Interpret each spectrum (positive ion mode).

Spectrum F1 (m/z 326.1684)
326.1685 100 precursor
213.0848 48 C7H14N2NaO4+
70.0654 31 C4H8N+
86.0965 28 C5H12N+
84.0809 23 C5H10N+
129.1025 20 C6H13N2O+
169.0584 19 C5H10N2NaO3+
282.1422 16 C11H21N3NaO4+
110.0715 14 C5H8N3+
197.0897 13 C7H14N2NaO3+
72.0809 11 C4H10N+
120.0809 8 C8H10N+
142.0476 6 C4H9NNaO3+
195.0748 6 C7H12N2NaO3+
74.0603 6 C3H8NO+
136.0760 6 C8H10NO+
84.0445 5 C4H6NO+
121.0844 5
Ion C13H25N3NaO5+, likely [M+Na]+ of C13H25N3O5; structure open. RT = 59 s

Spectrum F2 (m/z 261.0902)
167.0816 100 C8H11N2O2+
86.0965 95 C5H12N+
150.0585 92 C5H12NO2S+
84.0445 76 C4H6NO+
213.0872 56 C9H13N2O4+
104.0529 35 C4H10NS+
133.0320 34 C5H9O2S+
56.0500 28 C3H6N+
130.0502 13 C5H8NO3+
102.0551 8 C4H8NO2+
168.0849 8
61.0111 8 C2H5S+
195.0768 8 C9H11N2O3+
261.0904 8 precursor
84.0809 7 C5H10N+
215.0848 7 C9H15N2O2S+
132.1022 6 C6H14NO2+
122.0603 5 C7H8NO+
Ion C10H17N2O4S+, likely [M+H]+ of C10H16N2O4S; structure open. Likely class: Carboxylic acids and derivatives. RT = 65 s.
Chance of each structure for C10H16N2O4S [M+H]+: PyroGlu-Met, CSCCC(NC(=O)C1CCC(=O)N1)C(=O)O 30%; something else 70%

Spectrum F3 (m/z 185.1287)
86.0965 100 C5H12N+
72.0810 20 C4H10N+
110.0714 17
157.1334 12 C8H17N2O+
85.0285 10 C4H5O2+
84.9598 7
117.9798 7
163.9403 7
70.0654 6 C4H8N+
55.9349 6
114.9564 6
114.0552 5 C5H8NO2+
87.1000 5
105.9349 5
116.9721 4
128.9509 4
126.0553 4 C6H8NO2+
Composition C9H17N2O2+; not identified further. Likely class: Carboxylic acids and derivatives. May be an in-source fragment. RT = 79 s

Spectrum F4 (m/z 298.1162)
298.1161 100 precursor
86.0965 85 C5H12N+
116.0707 46 C5H10NO2+
70.0654 45 C4H8N+
84.0809 34 C5H10N+
72.0811 27 C4H10N+
129.1024 27 C6H13N2O+
120.0812 19 C8H10N+
110.0714 18 C5H8N3+
157.1336 14
87.0998 12
136.0762 10 C8H10NO+
84.0445 6 C4H6NO+
112.0871 6 C5H10N3+
85.0285 6 C4H5O2+
140.1420 5
115.0868 5 C5H11N2O+
69.0702 4 C5H9+
Composition C14H17N3NaO3+; not identified further. Likely class: Carboxylic acids and derivatives. This ion alone may not settle the call. RT = 80 s

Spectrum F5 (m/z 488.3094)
129.1024 100 C6H13N2O+
84.0808 74 C5H10N+
86.0964 26 C5H12N+
70.0654 24 C4H8N+
72.0810 17 C4H10N+
243.1339 12 C11H19N2O4+
488.3088 9 precursor
183.1494 9 C10H19N2O+
84.0444 7 C4H6NO+
229.1181 6 C10H17N2O4+
201.1239 6 C9H17N2O3+
101.1074 6 C5H13N2+
228.1708 5 C11H22N3O2+
130.1058 5
197.1291 5 C10H17N2O2+
110.0713 4 C5H8N3+
102.0549 4 C4H8NO2+
Composition C22H42N5O7+; not identified further. RT = 117 s

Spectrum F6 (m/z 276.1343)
188.0709 100 C11H10NO2+
205.0974 46 C11H13N2O2+
86.0965 26 C5H12N+
84.0809 16 C5H10N+
70.0654 15 C4H8N+
129.1024 14 C6H13N2O+
189.0742 13
146.0602 12 C9H8NO+
120.0809 11 C8H10N+
276.1342 10 precursor
72.0810 10 C4H10N+
99.0553 10 C4H7N2O+
130.0654 8 C9H8N+
131.0686 6
132.0809 6 C9H10N+
230.1287 6 C13H16N3O+
159.0919 5 C10H11N2+
206.1010 5
Composition C14H18N3O3+; not identified further. Likely class: Carboxylic acids and derivatives. RT = 118 s

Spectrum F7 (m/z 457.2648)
70.0654 100 C4H8N+
245.1131 51 C10H17N2O5+
86.0965 39 C5H12N+
72.0811 22 C4H10N+
129.1024 22 C6H13N2O+
84.0809 20 C5H10N+
183.1496 13 C10H19N2O+
110.0714 7 C5H8N3+
185.1653 6 C10H21N2O+
203.1028 5 C8H15N2O4+
120.0809 5 C8H10N+
211.1447 5 C11H19N2O2+
136.0760 4 C8H10NO+
246.1167 4
141.1024 4 C7H13N2O+
Composition C21H37N4O7+; not identified further. Likely class: Polypeptides. RT = 119 s

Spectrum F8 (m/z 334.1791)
86.0965 100 C5H12N+
157.1335 99 C8H17N2O+
70.0654 22 C4H8N+
185.1288 18 C9H17N2O2+
150.0585 17 C5H12NO2S+
120.0810 12 C8H10N+
84.0809 11 C5H10N+
72.0810 11 C4H10N+
129.1024 10 C6H13N2O+
158.1367 10
110.0714 8 C5H8N3+
104.0529 8 C4H10NS+
116.0707 6 C5H10NO2+
87.0998 6
133.0321 5 C5H9O2S+
84.0445 5 C4H6NO+
156.0766 4 C6H10N3O2+
188.0707 4
Ion C14H28N3O4S+, likely [M+H]+ of C14H27N3O4S; structure open. RT = 122 s.
Chance of each structure for C14H27N3O4S [M+H]+: Ala-Ile-Met, CCC(C)C(NC(=O)C(C)N)C(=O)NC(CCSC)C(=O)O 30%; Ala-Leu-Met, CSCCC(NC(=O)C(CC(C)C)NC(=O)C(C)N)C(=O)O 8%; something else 62%

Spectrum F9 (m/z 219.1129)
120.0809 100 C8H10N+
219.1127 16 precursor
146.0966 10 C10H12N+
191.1182 10 C11H15N2O+
121.0843 10
174.0915 7 C11H12NO+
86.0965 4
Composition C12H15N2O2+; not identified further. Likely class: Carboxylic acids and derivatives. RT = 139 s.
Chance of each structure for C12H14N2O2 [M+H]+: Cyclo(L-Phe-Ala), CC1NC(=O)C(Cc2ccccc2)NC1=O 46%; something else 54%

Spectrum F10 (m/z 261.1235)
120.0809 100 C8H10N+
261.1232 44 precursor
86.0965 35 C5H12N+
86.0601 23 C4H8NO+
116.0707 16
70.0654 13 C4H8N+
114.0551 12 C5H8NO2+
121.0842 8
84.0808 7
104.0528 6
136.0759 6 C8H10NO+
129.1023 5
72.0810 5 C4H10N+
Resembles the [M+H-H2O]+ spectrum of Prolylyphenylalanine (O=C(O)C(Cc1ccccc1)N=C(O)C1CCCN1, m/z 245.1285); the precursor differs by +O. 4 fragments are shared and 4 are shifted. That gives C14H17N2O3+. Treat the relationship as a lead only. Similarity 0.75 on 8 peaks. RT = 144 s

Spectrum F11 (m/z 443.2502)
86.0965 100 C5H12N+
70.0654 22 C4H8N+
72.0810 18 C4H10N+
129.1024 10 C6H13N2O+
84.0809 8 C5H10N+
183.1130 7 C9H15N2O2+
120.0657 7 C4H10NO3+
200.1033 5 C8H14N3O3+
120.0810 5 C8H10N+
87.0998 4
155.0816 4 C7H11N2O2+
Composition C20H35N4O7+; not identified further. This ion alone may not settle the call. RT = 150 s

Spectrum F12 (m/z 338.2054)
338.2049 100 precursor
225.1209 52 C9H18N2NaO3+
86.0965 45 C5H12N+
70.0654 28 C4H8N+
120.0810 18 C8H10N+
154.0839 16 C6H13NNaO2+
84.0808 13 C5H10N+
132.1022 12 C6H14NO2+
72.0810 11 C4H10N+
129.1024 11 C6H13N2O+
181.0973 8 C9H13N2O2+
209.0922 6
110.0713 5 C5H8N3+
84.0445 5 C4H6NO+
112.0369 4 C3H7NNaO2+
164.0680 4 C7H11NNaO2+
159.0916 4 C10H11N2+
226.1242 4
Ion C15H29N3NaO4+, likely [M+Na]+ of C15H29N3O4; structure open. RT = 151 s

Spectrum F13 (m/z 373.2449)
86.0965 100 C5H12N+
157.1336 21 C8H17N2O+
185.1288 18 C9H17N2O2+
132.1022 16 C6H14NO2+
189.1237 15 C8H17N2O3+
242.1498 12 C11H20N3O3+
70.0654 12 C4H8N+
129.1024 9 C6H13N2O+
143.1181 8 C7H15N2O+
87.0998 6
260.1604 6 C11H22N3O4+
72.0811 6 C4H10N+
84.0809 5 C5H10N+
131.1182 5 C6H15N2O+
129.0661 4 C5H9N2O2+
Ion C17H33N4O5+, likely [M+H]+ of C17H32N4O5; structure open. Likely class: Polypeptides. RT = 152 s

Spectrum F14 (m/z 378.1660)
120.0810 100 C8H10N+
166.0863 66 C9H12NO2+
86.0965 52 C5H12N+
70.0654 42 C4H8N+
72.0810 22 C4H10N+
84.0808 21 C5H10N+
129.1024 17 C6H13N2O+
140.0710 15 C7H10NO2+
187.1079 14 C8H15N2O3+
74.0603 12 C3H8NO+
110.0714 10 C5H8N3+
84.0445 9 C4H6NO+
185.0924 8 C8H13N2O3+
121.0844 7
136.0760 7 C8H10NO+
60.0448 7 C2H6NO+
116.0706 6 C5H10NO2+
167.0898 5
Ion C18H24N3O6+, likely [M+H]+ of C18H23N3O6; structure open. RT = 153 s.
Chance of each structure for C18H25N3O7 [M+H-H2O]+: Glu-Thr-Phe, CC(O)C(NC(=O)C(N)CCC(=O)O)C(=O)NC(Cc1ccccc1)C(=O)O 12%; something else 88%

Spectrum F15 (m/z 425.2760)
86.0965 100 C5H12N+
128.1072 99 C7H14NO+
70.0654 85 C4H8N+
72.0811 33 C4H10N+
211.1443 33 C11H19N2O2+
183.1495 31 C10H19N2O+
116.0707 30 C5H10NO2+
120.0810 26 C8H10N+
197.1288 26 C10H17N2O2+
136.0760 25 C8H10NO+
305.1527 24
169.1337 24 C9H17N2O+
310.2125 16 C16H28N3O3+
129.1025 15 C6H13N2O+
84.0809 12 C5H10N+
150.0584 12
249.1599 8 C14H21N2O2+
87.0999 7
Ion C21H37N4O5+, likely [M+H]+ of C21H36N4O5; structure open. RT = 155 s

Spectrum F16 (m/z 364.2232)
72.0810 100 C4H10N+
86.0965 79 C5H12N+
171.1492 69 C9H19N2O+
120.0810 28 C8H10N+
166.0863 26 C9H12NO2+
199.1445 24 C10H19N2O2+
70.0654 17 C4H8N+
253.1182 17 C12H17N2O4+
201.1237 16 C9H17N2O3+
173.1287 15 C8H17N2O2+
207.1131 15 C11H15N2O2+
253.1522 12
129.1023 8 C6H13N2O+
84.0809 8 C5H10N+
172.1526 6
60.0448 5 C2H6NO+
265.1541 4 C14H21N2O3+
73.0844 4
Ion C19H30N3O4+, likely [M+H]+ of C19H29N3O4; structure open. RT = 159 s.
Chance of each structure for C19H29N3O4 [M+H]+: Val-Val-Phe, CC(C)C(N)C(=O)NC(C(=O)NC(Cc1ccccc1)C(=O)O)C(C)C 10%; something else 90%

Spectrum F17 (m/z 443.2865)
86.0965 100 C5H12N+
70.0654 37 C4H8N+
72.0810 16 C4H10N+
188.0708 14 C11H10NO2+
197.1289 13 C10H17N2O2+
116.0707 13 C5H10NO2+
129.1024 11 C6H13N2O+
84.0809 10 C5H10N+
187.1445 10 C9H19N2O2+
229.1545 10 C11H21N2O3+
120.0810 10 C8H10N+
215.1390 8 C10H19N2O3+
110.0714 7 C5H8N3+
310.2127 6 C16H28N3O3+
171.1128 6 C8H15N2O2+
87.0999 5
181.0973 5 C9H13N2O2+
74.0603 5 C3H8NO+
Ion C21H39N4O6+, likely [M+H]+ of C21H38N4O6; structure open. RT = 164 s

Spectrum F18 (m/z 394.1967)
201.1237 100 C9H17N2O3+
86.0965 61 C5H12N+
120.0809 46 C8H10N+
166.0863 18 C9H12NO2+
202.1271 13
70.0654 13 C4H8N+
72.0810 11 C4H10N+
229.1183 11 C10H17N2O4+
156.1019 11 C8H14NO2+
141.1024 9 C7H13N2O+
203.1215 8
129.1023 7 C6H13N2O+
183.1133 7 C9H15N2O2+
143.1181 6 C7H15N2O+
87.0998 6
200.1397 5 C9H18N3O2+
84.0808 5 C5H10N+
136.0760 5 C8H10NO+
Ion C19H28N3O6+, likely [M+H]+ of C19H27N3O6; structure open. Likely class: Polypeptides. RT = 167 s.
Chance of each structure for C19H27N3O6 [M+H]+: Asp-Ile-Phe, CCC(C)C(NC(=O)C(N)CC(=O)O)C(=O)NC(Cc1ccccc1)C(=O)O 52%; Asp-Leu-Phe, CC(C)CC(NC(=O)C(N)CC(=O)O)C(=O)NC(Cc1ccccc1)C(=O)O 7%; something else 41%

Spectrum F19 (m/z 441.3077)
86.0965 100 C5H12N+
70.0654 62 C4H8N+
120.0809 37 C8H10N+
185.1651 27 C10H21N2O+
213.1599 26 C11H21N2O2+
72.0810 26 C4H10N+
183.1495 23 C10H19N2O+
211.1447 15 C11H19N2O2+
169.1335 13 C9H17N2O+
116.0708 13 C5H10NO2+
197.1290 12 C10H17N2O2+
84.0809 10 C5H10N+
231.1701 10 C11H23N2O3+
229.1547 10 C11H21N2O3+
129.1023 10 C6H13N2O+
165.1024 8 C9H13N2O+
110.0713 7 C5H8N3+
199.1809 6 C11H23N2O+
Ion C22H41N4O5+, likely [M+H]+ of C22H40N4O5; structure open. RT = 172 s

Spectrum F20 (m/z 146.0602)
118.0652 100 C8H8N+
146.0603 42 precursor
100.1121 27
119.0687 8
81.0337 7 C5H5O+
128.0710 6
99.0441 6
110.0602 5
123.9644 5
72.0811 5
111.0442 4
Composition C9H8NO+; not identified further. Likely class: Indoles and derivatives. RT = 175 s

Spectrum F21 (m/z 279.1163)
231.1127 100 C13H15N2O2+
120.0809 62 C8H10N+
86.0965 20 C5H12N+
232.1162 16
203.1183 11 C12H15N2O+
175.0868 11 C10H11N2O+
91.0542 6 C7H7+
121.0843 6
186.0916 5 C12H12NO+
Ion C14H19N2O2S+, likely [M+H]+ of C14H18N2O2S; structure open. Likely class: Carboxylic acids and derivatives. RT = 180 s.
Chance of each structure for C14H18N2O2S [M+H]+: 3-benzyl-6-(2-methylsulfanylethyl)piperazine-2,5-dione, CSCCC1NC(=O)C(Cc2ccccc2)NC1=O (in silico) 21%; something else 79%

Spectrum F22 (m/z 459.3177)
86.0965 100 C5H12N+
72.0811 30 C4H10N+
188.0711 26 C11H10NO2+
70.0654 21 C4H8N+
116.0707 20 C5H10NO2+
205.0975 20 C11H13N2O2+
245.1858 18 C12H25N2O3+
187.1444 16 C9H19N2O2+
120.0810 11 C8H10N+
129.1024 11 C6H13N2O+
197.1288 10 C10H17N2O2+
84.0809 7 C5H10N+
215.1394 7 C10H19N2O3+
310.2124 7 C16H28N3O3+
159.0917 6 C10H11N2+
91.8884 5
183.1131 4 C9H15N2O2+
245.0915 4 C13H13N2O3+
Ion C22H43N4O6+, likely [M+H]+ of C22H42N4O6; structure open. RT = 182 s

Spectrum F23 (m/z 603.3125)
86.0965 100 C5H12N+
272.1755 73 C16H22N3O+
70.0654 38 C4H8N+
255.1492 33 C16H19N2O+
300.1706 27 C17H22N3O2+
159.0916 25 C10H11N2+
304.1504 22 C12H22N3O6+
171.1129 18 C8H15N2O2+
187.0868 18 C11H11N2O+
200.1440 17 C14H18N+
120.0810 14 C8H10N+
72.0810 14 C4H10N+
273.1786 13
143.1178 13 C7H15N2O+
129.1026 12 C6H13N2O+
130.0653 11 C9H8N+
191.0665 10 C6H11N2O5+
227.1541 9 C15H19N2+
Ion C29H43N6O8+, likely [M+H]+ of C29H42N6O8; structure open. Likely class: Polypeptides. RT = 182 s

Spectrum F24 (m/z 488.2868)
86.0965 100 C5H12N+
272.1758 60 C16H22N3O+
159.0916 37 C10H11N2+
255.1489 29 C16H19N2O+
300.1703 26 C17H22N3O2+
199.1806 19 C11H23N2O+
200.1437 19 C14H18N+
70.0654 19 C4H8N+
263.1419 15 C17H17N3+•
227.1754 14 C12H23N2O2+
84.0809 13 C5H10N+
187.0870 13 C11H11N2O+
273.1790 12
120.0809 12 C8H10N+
130.0654 11 C9H8N+
72.0810 10 C4H10N+
170.0599 10 C11H8NO+
110.0715 9 C5H8N3+
Ion C25H38N5O5+, likely [M+H]+ of C25H37N5O5; structure open. Likely class: Polypeptides. RT = 186 s

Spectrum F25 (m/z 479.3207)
86.0965 100 C5H12N+
120.0810 50 C8H10N+
173.1286 33 C8H17N2O2+
479.3200 26 precursor
366.2363 17 C17H33N3NaO4+
70.0654 16 C4H8N+
279.1701 16 C15H23N2O3+
201.1237 15 C9H17N2O3+
159.0919 14 C10H11N2+
156.0810 11 C11H10N+
72.0812 10 C4H10N+
342.1825 10
183.0924 9 C12H11N2+
253.1528 8 C11H22N2NaO3+
136.0762 8 C8H10NO+
129.1025 8 C6H13N2O+
144.0814 8 C10H10N+
301.1547 8
Ion C23H44N4NaO5+, likely [M+Na]+ of C23H44N4O5; structure open. This ion alone may not settle the call. RT = 187 s

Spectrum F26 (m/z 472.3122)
86.0965 100 C5H12N+
143.1181 26 C7H15N2O+
171.1130 20 C8H15N2O2+
302.2072 11 C14H28N3O4+
70.0654 10 C4H8N+
132.1022 7 C6H14NO2+
72.0811 6 C4H10N+
189.1238 6 C8H17N2O3+
120.0810 5 C8H10N+
84.0808 4 C5H10N+
Ion C22H42N5O6+, likely [M+H]+ of C22H41N5O6; structure open. RT = 189 s.
Chance of each structure for C22H41N5O6 [M+H]+: CC(C)CC(NC(=O)CNC(=O)C(CC(C)C)NC(=O)C(CC(C)C)NC(=O)CN)C(=O)O (in silico) 11%; something else 89%

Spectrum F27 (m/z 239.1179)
239.1178 100 precursor
146.0602 32 C9H8NO+
147.0679 32 C9H9NO+•
198.0915 10 C13H12NO+
118.0653 6 C8H8N+
162.0789 5 C9H10N2O+•
192.7719 5
80.0497 5 C5H6N+
84.9596 5
211.1232 5 C14H15N2+
195.1223 4
225.7584 4
Composition C15H15N2O+; not identified further. RT = 194 s

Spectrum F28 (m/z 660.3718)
159.0917 100 C10H11N2+
86.0965 45 C5H12N+
315.1451 43
298.1183 27 C16H16N3O3+
170.0601 26 C11H8NO+
120.0810 26 C8H10N+
204.1134 25 C11H14N3O+
187.0870 16 C11H11N2O+
70.0655 12 C4H8N+
130.0654 11 C9H8N+
215.1395 9 C10H19N2O3+
132.1023 9 C6H14NO2+
160.0954 8
189.1240 8 C8H17N2O3+
143.1183 8 C7H15N2O+
316.1486 8
287.1504 6 C15H19N4O2+
72.0811 6 C4H10N+
Ion C32H50N7O8+, likely [M+H]+ of C32H49N7O8; structure open. RT = 195 s

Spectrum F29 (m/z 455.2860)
86.0965 100 C5H12N+
72.0810 39 C4H10N+
70.0654 23 C4H8N+
91.8882 19
132.1022 12 C6H14NO2+
91.8913 10
84.0811 7 C5H10N+
87.0997 7
342.1193 7
426.4183 6
156.0141 6
221.1848 5
258.0357 5
140.9958 5
154.0251 5 C5H4N3O3+
50.0300 5
Composition C22H39N4O6+; not identified further. RT = 196 s

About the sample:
Sample origin: Escherichia coli
Acquired on: Q Exactive
Preparation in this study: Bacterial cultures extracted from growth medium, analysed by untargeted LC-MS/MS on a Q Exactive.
Strain: G000008865 | Escherichia coli Nissle 1917
Material: bacterial culture
Treatment: no bile acids (control)
Time: 0 h
Study: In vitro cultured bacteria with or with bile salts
Tags: Bile acids, Mono-culture
